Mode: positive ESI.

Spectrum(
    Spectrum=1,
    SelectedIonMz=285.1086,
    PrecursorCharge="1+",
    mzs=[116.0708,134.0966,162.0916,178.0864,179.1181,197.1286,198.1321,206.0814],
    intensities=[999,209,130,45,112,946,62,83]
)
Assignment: Likely formula C12H16N2O6 ([M+H]+, ion C12H17N2O6+). Observed at 2.2 min.
Peaks:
m/z 206.0814 C11H12NO3+ (CH5NO3 lost)
m/z 197.1286 C10H17N2O2+ (C2O4 lost)
m/z 179.1181 C10H15N2O+ (C2H2O5 lost)
m/z 178.0864 C10H12NO2+ (C2H5NO4 lost)
m/z 162.0916 C10H12NO+ (C2H5NO5 lost)
m/z 134.0966 C9H12N+ (C3H5NO6 lost)
m/z 116.0708 C5H10NO2+ (C7H7NO4 lost)

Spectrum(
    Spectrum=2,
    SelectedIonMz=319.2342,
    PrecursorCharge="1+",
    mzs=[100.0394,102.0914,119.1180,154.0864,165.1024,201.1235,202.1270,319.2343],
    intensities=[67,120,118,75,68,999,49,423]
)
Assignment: Likely formula C14H30N4O4 ([M+H]+, ion C14H31N4O4+). Observed at 2.3 min.
Peaks:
m/z 319.2343 C14H31N4O4+ precursor
m/z 201.1235 C9H17N2O3+ (C5H14N2O lost)
m/z 165.1024 C9H13N2O+ (C5H18N2O3 lost)
m/z 154.0864 C8H12NO2+ (C6H19N3O2 lost)
m/z 119.1180 C5H15N2O+
m/z 102.0914 C5H12NO+
m/z 100.0394 C4H6NO2+
Structure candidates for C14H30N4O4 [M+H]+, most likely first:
NCCCCCN(O)C(=O)CCC(=O)NCCCCCNO (in silico) 17%
NCCCCCN(O)C(=O)CCC(=O)N(O)CCCCCN (in silico) 4%
not listed 79%

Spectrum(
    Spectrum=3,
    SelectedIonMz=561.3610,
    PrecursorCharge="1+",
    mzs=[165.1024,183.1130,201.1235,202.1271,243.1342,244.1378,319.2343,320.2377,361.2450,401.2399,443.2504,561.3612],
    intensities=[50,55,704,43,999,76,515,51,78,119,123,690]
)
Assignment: Level 2: deferoxamine | C25H48N6O8 | [M+H]+ | CC(=O)N(O)CCCCCNC(=O)CCC(=O)N(O)CCCCCNC(=O)CCC(=O)N(O)CCCCCN. Observed at 2.3 min.
Peaks:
m/z 561.3612 C25H49N6O8+ precursor
m/z 443.2504 C20H35N4O7+ (C5H14N2O lost)
m/z 401.2399 C18H33N4O6+ (C7H16N2O2 lost)
m/z 361.2450 C16H33N4O5+
m/z 319.2343 C14H31N4O4+
m/z 201.1235 C9H17N2O3+
m/z 183.1130 C9H15N2O2+
m/z 165.1024 C9H13N2O+

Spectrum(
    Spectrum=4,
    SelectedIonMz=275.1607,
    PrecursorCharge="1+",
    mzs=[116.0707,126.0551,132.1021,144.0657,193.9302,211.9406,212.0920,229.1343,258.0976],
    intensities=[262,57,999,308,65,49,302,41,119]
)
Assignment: Likely formula C12H22N2O5 ([M+H]+, ion C12H23N2O5+). Class: Carboxylic acids and derivatives. Observed at 2.2 min.
Peaks:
m/z 212.0920 C10H14NO4+ (C2H9NO lost)
m/z 144.0657 C6H10NO3+ (C6H13NO2 lost)
m/z 132.1021 C6H14NO2+ (C6H9NO3 lost)
m/z 126.0551 C6H8NO2+ (C6H15NO3 lost)
m/z 116.0707 C5H10NO2+ (C7H13NO3 lost)

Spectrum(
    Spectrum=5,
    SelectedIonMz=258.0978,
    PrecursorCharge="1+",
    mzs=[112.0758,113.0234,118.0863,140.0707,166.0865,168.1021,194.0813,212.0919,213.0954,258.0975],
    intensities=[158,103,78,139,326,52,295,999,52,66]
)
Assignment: Likely formula C11H15NO6 ([M+H]+, ion C11H16NO6+). Class: Carboxylic acids and derivatives. Observed at 2.2 min.
Peaks:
m/z 258.0975 C11H16NO6+ precursor
m/z 212.0919 C10H14NO4+ (CH2O2 lost)
m/z 194.0813 C10H12NO3+ (CH2O2 + H2O lost)
m/z 168.1021 C9H14NO2+ (C2H2O4 lost)
m/z 166.0865 C9H12NO2+ (C2H4O4 lost)
m/z 140.0707 C7H10NO2+ (C4H6O4 lost)
m/z 118.0863 C5H12NO2+ (C6H4O4 lost)
m/z 113.0234 C5H5O3+ (C6H11NO3 lost)
m/z 112.0758 C6H10NO+ (C5H6O5 lost)

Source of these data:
Sample origin: Actinobacteria bacterium OV320
Mass spectrometer: Q Exactive
Material: culture supernatant
Method: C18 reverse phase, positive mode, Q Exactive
Strain: Actinobacteria bacterium OV320
Extract: methanol-water (1:1)
Medium: R2A
Data set: Populus trees 153 microbial isolates
